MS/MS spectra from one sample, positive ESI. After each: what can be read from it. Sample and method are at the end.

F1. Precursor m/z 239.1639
57.0342 40 C3H5O+
69.0706 42 C5H9+
79.0548 56 C6H7+
81.0704 205 C6H9+
93.0703 68 C7H9+
95.0860 85 C7H11+
97.0652 49 C6H9O+
105.0702 191 C8H9+
107.0858 52 C8H11+
109.0651 49 C7H9O+
109.1014 41 C8H13+
119.0857 126 C9H11+
121.1013 96 C9H13+
123.0807 68 C8H11O+
125.0599 88
133.1012 130 C10H13+
135.1167 59 C10H15+
147.1167 76 C11H15+
161.1324 999 C12H17+
165.0909 51 C10H13O2+
171.1167 123
175.1481 89 C13H19+
179.1429 183 C12H19O+
189.1273 376 C13H17O+
207.1379 931 C13H19O2+
211.1691 206
221.1533 83 C14H21O2+
225.1482 114 C13H21O3+
239.1640 575 C14H23O3+ precursor
Result: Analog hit: Methyl jasmonate | CCC=CCC1C(=O)CCC1CC(=O)OC | [M+H]+ | delta +14.0157 | +CH2. Formula C14H22O3, [M+H]+. Probably one more CH2 (methylated form or homolog); the site is not known. Treat the relationship as a lead only. Observed at 8.7 min.

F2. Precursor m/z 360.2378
74.0971 82
81.0705 61 C6H9+
83.0496 50 C5H7O+
95.0861 55 C7H11+
107.0860 52 C8H11+
111.0808 59 C7H11O+
113.0598 48 C6H9O2+
119.0855 55 C9H11+
121.0650 51 C8H9O+
121.1012 95 C9H13+
129.0547 54 C6H9O3+
133.1015 75 C10H13+
137.0958 58 C9H13O+
139.0758 74 C8H11O2+
145.1013 52 C11H13+
163.0754 87 C10H11O2+
163.1118 59 C11H15O+
171.1016 54 C9H15O3+
195.1013 65 C11H15O3+
215.1431 170 C15H19O+
226.1797 57 C13H24NO2+
233.1533 195 C15H21O2+
243.1380 94 C16H19O2+
247.1690 74 C16H23O2+
251.1638 264 C15H23O3+
261.1483 458 C16H21O3+
265.1792 195
279.1589 999 C16H23O4+
293.1745 712 C17H25O4+
300.1665 68
311.1489 50
311.1855 131 C17H27O5+
319.1526 65
325.2010 126 C18H29O5+
328.1620 124
342.1781 61
Result: C18H34NO6+; most likely C18H30O6 as [M+NH4]+. No structure assigned. Confidence 0.95. Observed at 8.7 min.

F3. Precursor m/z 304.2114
58.0658 87
67.0548 52 C5H7+
81.0705 120 C6H9+
85.0654 213 C5H9O+
91.0547 279 C7H7+
93.0703 59 C7H9+
95.0860 93 C7H11+
111.0443 147 C6H7O2+
111.0806 42 C7H11O+
113.0599 95 C6H9O2+
115.0754 54 C6H11O2+
135.1168 76 C10H15+
139.0751 120 C8H11O2+
143.1068 43 C8H15O2+
149.1323 119 C11H17+
159.1168 291 C12H15+
161.1324 53 C12H17+
167.9934 41
177.1274 637 C12H17O+
179.1430 108 C12H19O+
181.1584 47 C12H21O+
187.1118 57 C13H15O+
195.1380 199 C12H19O2+
205.1224 157 C13H17O2+
209.1535 922 C13H21O2+
212.2371 163
223.1328 436 C13H19O3+
227.1639 61 C13H23O3+
237.1485 252 C14H21O3+
241.1436 64 C13H21O4+
244.1420 43
255.1589 999 C14H23O4+
263.1252 45
269.1747 66 C15H25O4+
286.1506 55
287.1849 146 C15H27O5+
Result: The ion is C15H30NO5+. Confidence 1.00. Observed at 8.7 min.

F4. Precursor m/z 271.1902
69.0706 196 C5H9+
81.0704 193 C6H9+
93.0703 169 C7H9+
95.0495 187 C6H7O+
95.0860 262 C7H11+
107.0859 205 C8H11+
109.1016 209 C8H13+
119.0857 242 C9H11+
121.1014 168 C9H13+
133.1011 319 C10H13+
137.0961 267 C9H13O+
145.1013 152 C11H13+
151.1116 171 C10H15O+
161.0961 207
169.1011 174 C13H13+
175.1481 362 C13H19+
179.1066 456
183.1169 193 C14H15+
193.1223 170 C12H17O2+
193.1584 210 C13H21O+
197.1326 158
203.1432 206 C14H19O+
207.1378 154 C13H19O2+
211.1118 432
211.1326 153 C12H19O3+
211.1478 243
221.1537 999 C14H21O2+
225.1276 148
229.1221 180
235.1693 270 C15H23O2+
239.1642 865 C14H23O3+
243.1376 170
253.1222 164
253.1586 148
253.1798 279 C15H25O3+
271.1890 176 C15H27O4+ precursor
Result: C15H27O4+; most likely C15H26O4 as [M+H]+. No structure assigned. Confidence 0.85. Observed at 8.7 min.

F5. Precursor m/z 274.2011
95.0859 49 C7H11+
147.1168 47 C11H15+
161.1324 201 C12H17+
179.1431 330 C12H19O+
189.1275 143 C13H17O+
197.1534 80 C12H21O2+
207.1380 999 C13H19O2+
211.1695 70 C13H23O2+
220.9450 79
225.1486 136 C13H21O3+
239.1642 468 C14H23O3+
243.1589 375 C13H23O4+
257.1746 251 C14H25O4+
Result: The ion is C14H28NO4+. Confidence 1.00. Observed at 8.7 min.

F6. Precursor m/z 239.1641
57.0342 108 C3H5O+
67.0549 41 C5H7+
69.0706 31 C5H9+
71.0498 30 C4H7O+
79.0548 36 C6H7+
81.0705 74 C6H9+
83.0497 30 C5H7O+
85.0654 30 C5H9O+
93.0703 62 C7H9+
95.0496 136 C6H7O+
95.0860 83 C7H11+
97.0652 63 C6H9O+
105.0703 54 C8H9+
107.0860 46 C8H11+
109.0652 35 C7H9O+
109.1015 38 C8H13+
119.0858 91 C9H11+
121.1014 95 C9H13+
123.0807 40 C8H11O+
133.1013 46 C10H13+
135.1169 33 C10H15+
139.1117 63
145.1012 45 C11H13+
147.1167 69 C11H15+
161.1324 129 C12H17+
165.1275 31 C11H17O+
175.1481 73 C13H19+
179.1430 184 C12H19O+
185.1325 35
189.1274 137 C13H17O+
193.1585 32
203.1434 32 C14H19O+
207.1379 425 C13H19O2+
211.1692 289
221.1535 337 C14H21O2+
239.1640 999 C14H23O3+ precursor
Result: Level 3: related to the [M+H]+ ion of Methyl jasmonate, CCC=CCC1C(=O)CCC1CC(=O)OC, with +CH2 (+14.0157 Da). Likely C14H22O3, observed as [M+H]+. The formula is firmer than the structure. May be an in-source fragment of F4. Observed at 8.8 min.

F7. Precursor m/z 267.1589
69.0705 108 C5H9+
81.0705 164 C6H9+
85.0653 85 C5H9O+
93.0703 108 C7H9+
95.0859 248 C7H11+
107.0859 116 C8H11+
109.1015 195 C8H13+
111.0443 94 C6H7O2+
119.0857 121 C9H11+
121.1013 150 C9H13+
123.0806 85 C8H11O+
133.1013 185 C10H13+
147.0804 77 C10H11O+
147.1168 166 C11H15+
149.0962 78 C10H13O+
161.0963 88 C11H13O+
161.1324 219 C12H17+
179.1067 85 C11H15O2+
179.1430 87 C12H19O+
189.0912 81 C12H13O2+
189.1271 147 C13H17O+
193.0859 85 C11H13O3+
193.1224 141 C12H17O2+
203.1795 125
207.1015 139 C12H15O3+
207.1380 393 C13H19O2+
215.9981 123
216.0111 353
217.1221 140 C14H17O2+
235.1327 999 C14H19O3+
235.1688 104
239.2004 511
249.1485 180 C15H21O3+
249.1846 171
253.1435 92 C14H21O4+
267.1585 370 C15H23O4+ precursor
Result: The ion is C15H23O4+. Confidence 0.99. Observed at 8.8 min.

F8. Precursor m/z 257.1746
81.0705 43 C6H9+
95.0860 59 C7H11+
105.0701 44 C8H9+
119.0857 66 C9H11+
121.1012 44 C9H13+
133.1010 48 C10H13+
147.1167 70 C11H15+
161.1324 301 C12H17+
171.1165 41 C13H15+
179.1430 369 C12H19O+
189.1274 159 C13H17O+
197.1323 46
207.1379 999 C13H19O2+
211.1693 77 C13H23O2+
215.8947 128
225.1483 228 C13H21O3+
239.1641 393 C14H23O3+
243.1589 112 C13H23O4+
257.1768 47 C14H25O4+ precursor
Result: The ion is C14H25O4+. Confidence 1.00. Observed at 8.8 min.

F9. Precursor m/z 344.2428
95.0496 425 C6H7O+
183.1381 58 C11H19O2+
220.9491 49
235.1691 142 C15H23O2+
249.1845 73 C16H25O2+
251.1639 44 C15H23O3+
259.1695 65 C17H23O2+
277.1797 999 C17H25O3+
281.1745 81 C16H25O4+
295.1901 174 C17H27O4+
309.2058 217 C18H29O4+
327.2155 48
Result: C18H34NO5+; most likely C18H30O5 as [M+NH4]+. No structure assigned. Confidence 0.95. Observed at 8.8 min.

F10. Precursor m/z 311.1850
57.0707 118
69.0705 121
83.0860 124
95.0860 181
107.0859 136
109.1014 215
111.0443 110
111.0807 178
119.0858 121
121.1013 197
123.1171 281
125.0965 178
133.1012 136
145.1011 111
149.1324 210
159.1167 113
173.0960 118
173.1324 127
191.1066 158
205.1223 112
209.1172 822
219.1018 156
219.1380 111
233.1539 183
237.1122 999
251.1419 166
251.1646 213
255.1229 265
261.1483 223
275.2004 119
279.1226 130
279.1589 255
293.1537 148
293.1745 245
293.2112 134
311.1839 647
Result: Unknown. Observed at 8.8 min.

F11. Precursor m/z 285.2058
69.0706 197 C5H9+
81.0704 165 C6H9+
83.0862 163 C6H11+
93.0704 169 C7H9+
95.0860 265 C7H11+
97.1016 175 C7H13+
105.0702 115 C8H9+
107.0859 205 C8H11+
109.1015 200 C8H13+
111.0807 135 C7H11O+
111.1173 141 C8H15+
119.0857 278 C9H11+
121.1014 209 C9H13+
123.0806 165 C8H11O+
133.1011 131 C10H13+
137.0962 226 C9H13O+
147.1169 144 C11H15+
161.1323 157
175.1482 271 C13H19+
185.1324 201 C14H17+
189.1636 121 C14H21+
197.1324 151 C15H17+
203.1430 422 C14H19O+
203.1797 158 C15H23+
221.1536 999 C14H21O2+
221.1898 348 C15H25O+
225.0916 149
225.1272 294
235.1326 122
235.1691 164 C15H23O2+
239.1430 129
249.1849 117 C16H25O2+
253.1799 295 C15H25O3+
267.1378 173
267.1952 129 C16H27O3+
285.2052 245 C16H29O4+ precursor
Result: C16H29O4+; most likely C16H28O4 as [M+H]+. No structure assigned. Confidence 0.79. Observed at 8.8 min.
Possible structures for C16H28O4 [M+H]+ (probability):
- dimethyl tetradec-2-enedioate, COC(=O)C=CCCCCCCCCCCC(=O)OC 0.08
- other 0.92

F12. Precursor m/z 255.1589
81.0704 86 C6H9+
83.0497 43 C5H7O+
93.0703 67 C7H9+
95.0860 59 C7H11+
97.0652 119 C6H9O+
107.0859 47 C8H11+
109.1015 72 C8H13+
111.0807 47 C7H11O+
113.0600 131 C6H9O2+
121.1014 40 C9H13+
125.0598 146 C7H9O2+
135.1168 123 C10H15+
139.0753 40 C8H11O2+
141.0004 51
145.1012 67 C11H13+
153.1273 858 C10H17O+
158.0271 62
159.1167 95 C12H15+
163.1116 91 C11H15O+
167.1431 62 C11H19O+
169.1011 58 C13H13+
177.1273 262 C12H17O+
181.1222 73 C11H17O2+
187.1117 125 C13H15O+
195.1380 110 C12H19O2+
205.1223 451 C13H17O2+
223.1327 484 C13H19O3+
237.1849 52
241.1432 999 C13H21O4+
255.1589 85 C14H23O4+ precursor
Result: The ion is C14H23O4+. Confidence 1.00. Observed at 8.8 min.

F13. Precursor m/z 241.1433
81.0705 70 C6H9+
83.0497 48 C5H7O+
93.0703 62 C7H9+
95.0860 68 C7H11+
97.0653 72 C6H9O+
107.0859 71 C8H11+
109.1015 49 C8H13+
113.0600 74 C6H9O2+
125.0599 78 C7H9O2+
135.1169 122 C10H15+
153.1274 999 C10H17O+
159.1167 54 C12H15+
163.1117 68 C11H15O+
167.1430 76 C11H19O+
177.1274 129 C12H17O+
181.1223 100 C11H17O2+
187.1115 70 C13H15O+
195.1379 75 C12H19O2+
205.1223 181 C13H17O2+
209.1171 48 C12H17O3+
216.2392 59
216.2528 48
223.1328 260 C13H19O3+
223.1693 65
241.1434 761 C13H21O4+ precursor
Result: The ion is C13H21O4+. Confidence 0.99. Possibly an in-source product of F12. Observed at 8.9 min.

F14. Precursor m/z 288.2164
71.0497 73 C4H7O+
106.0864 85
123.0806 176 C8H11O+
127.0755 62 C7H11O2+
133.1010 57 C10H13+
175.1479 70 C13H19+
193.1586 128 C13H21O+
206.1255 65
211.1685 76
216.8660 391
221.1535 274 C14H21O2+
239.1640 999 C14H23O3+
242.1467 63
247.1308 384
253.1799 256 C15H25O3+
271.1902 105 C15H27O4+
Result: C15H30NO4+; most likely C15H26O4 as [M+NH4]+. No structure assigned. Confidence 0.93. Observed at 8.9 min.

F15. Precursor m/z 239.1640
57.0707 73 C4H9+
67.0549 66 C5H7+
69.0706 89 C5H9+
71.0498 116 C4H7O+
81.0705 220 C6H9+
83.0498 69 C5H7O+
83.0861 146 C6H11+
91.0548 81 C7H7+
93.0703 88 C7H9+
95.0860 273 C7H11+
105.0703 128 C8H9+
107.0858 97 C8H11+
109.0651 144 C7H9O+
109.1015 111 C8H13+
111.0807 77 C7H11O+
119.0857 182 C9H11+
121.1013 112 C9H13+
123.0806 377 C8H11O+
133.1012 157 C10H13+
135.1169 85 C10H15+
137.0962 90 C9H13O+
137.1324 76 C10H17+
147.1168 151 C11H15+
151.1116 69 C10H15O+
161.1324 457 C12H17+
165.0912 100 C10H13O2+
165.1274 216 C11H17O+
175.1479 69 C13H19+
179.1066 110 C11H15O2+
179.1430 319 C12H19O+
189.1273 175 C13H17O+
193.1588 89
207.1015 143
207.1379 676 C13H19O2+
221.1534 314 C14H21O2+
239.1642 999 C14H23O3+ precursor
Result: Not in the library, but it fragments like Methyl jasmonate (CCC=CCC1C(=O)CCC1CC(=O)OC) offset by +14.0157 = +CH2. So [M+H]+ of C14H22O3. Suggests one more CH2 (methylated form or homolog). The link is tentative. May be an in-source fragment of F14. Observed at 8.9 min.

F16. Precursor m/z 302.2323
57.0342 68 C3H5O+
67.0550 49 C5H7+
81.0705 106 C6H9+
83.0862 43 C6H11+
93.0704 50 C7H9+
95.0860 194 C7H11+
97.0653 201 C6H9O+
97.1018 41 C7H13+
99.0809 54 C6H11O+
107.0860 67 C8H11+
109.1015 128 C8H13+
111.0807 287 C7H11O+
119.0859 47 C9H11+
121.1015 52 C9H13+
123.1171 181 C9H15+
133.1010 64 C10H13+
135.1168 156 C10H15+
161.1327 60 C12H17+
187.1330 66 C10H19O3+
189.1120 78 C9H17O4+
189.1638 999 C14H21+
191.1795 97 C14H23+
207.1744 467 C14H23O+
219.7723 120
235.1691 183 C15H23O2+
253.1797 899 C15H25O3+
267.1953 86 C16H27O3+
270.1779 99
285.2057 158 C16H29O4+
Result: The ion is C16H32NO4+. Confidence 1.00. Observed at 8.9 min.

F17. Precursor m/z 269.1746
57.0706 127 C4H9+
69.0706 113 C5H9+
71.0862 212 C5H11+
81.0705 130 C6H9+
83.0861 119 C6H11+
93.0704 144 C7H9+
95.0860 284 C7H11+
107.0858 225 C8H11+
109.1015 396 C8H13+
121.1014 231 C9H13+
123.1170 242 C9H15+
135.0806 157 C9H11O+
135.1170 135 C10H15+
139.0755 160 C8H11O2+
149.0961 188 C10H13O+
153.0910 240 C9H13O2+
163.1480 292 C12H19+
165.1638 128 C12H21+
167.1065 117 C10H15O2+
177.0910 126
181.1585 365 C12H21O+
191.1429 198 C13H19O+
195.1016 289 C11H15O3+
205.1587 219 C14H21O+
209.1171 132 C12H17O3+
209.1332 130
209.1535 273 C13H21O2+
216.0868 226
216.1000 191
219.1381 174 C14H19O2+
223.1689 175 C14H23O2+
233.1536 187 C15H21O2+
237.1125 232
237.1486 143 C14H21O3+
251.1641 506 C15H23O3+
269.1748 999 C15H25O4+ precursor
Result: The ion is C15H25O4+. Confidence 1.00. Observed at 8.9 min.

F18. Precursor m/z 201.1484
57.0342 839 C3H5O+
59.0499 56 C3H7O+
67.0549 98 C5H7+
69.0705 69 C5H9+
73.0655 47 C4H9O+
81.0704 748 C6H9+
83.0861 92 C6H11+
85.0653 125 C5H9O+
91.0547 67 C7H7+
93.0703 199 C7H9+
95.0860 578 C7H11+
97.1016 177 C7H13+
99.0809 57 C6H11O+
105.0703 113 C8H9+
107.0859 102 C8H11+
109.1015 87 C8H13+
111.0807 99 C7H11O+
119.0857 96 C9H11+
121.1013 86 C9H13+
123.1170 157 C9H15+
137.1325 999 C10H17+
147.1168 727 C11H15+
155.1430 192 C10H19O+
165.1274 251 C11H17O+
183.1380 171 C11H19O2+
201.1484 841 C11H21O3+ precursor
Result: C11H21O3+; most likely C11H20O3 as [M+H]+. No structure assigned. Confidence 0.99. Observed at 8.9 min.
Possible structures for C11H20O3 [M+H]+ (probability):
- 8-propionyl caprylic acid, CCC(=O)CCCCCCCC(=O)O 0.18
- other 0.82

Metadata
Organism listed for the study: Synechococcus and Environmental
Acquired on: Q-Exactive HF
Study design: An interlaboratory comparison of dissolved organic matter (DOM) samples analysed by LC-MS/MS in one lab. Samples include environmental and Synechococcus-derived DOM extracts, with dilution or mixing series, plus blanks and a QC mix.
Preparation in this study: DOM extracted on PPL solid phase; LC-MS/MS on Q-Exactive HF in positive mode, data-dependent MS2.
Method: Q-Exactive HF, positive mode, MS2
Study: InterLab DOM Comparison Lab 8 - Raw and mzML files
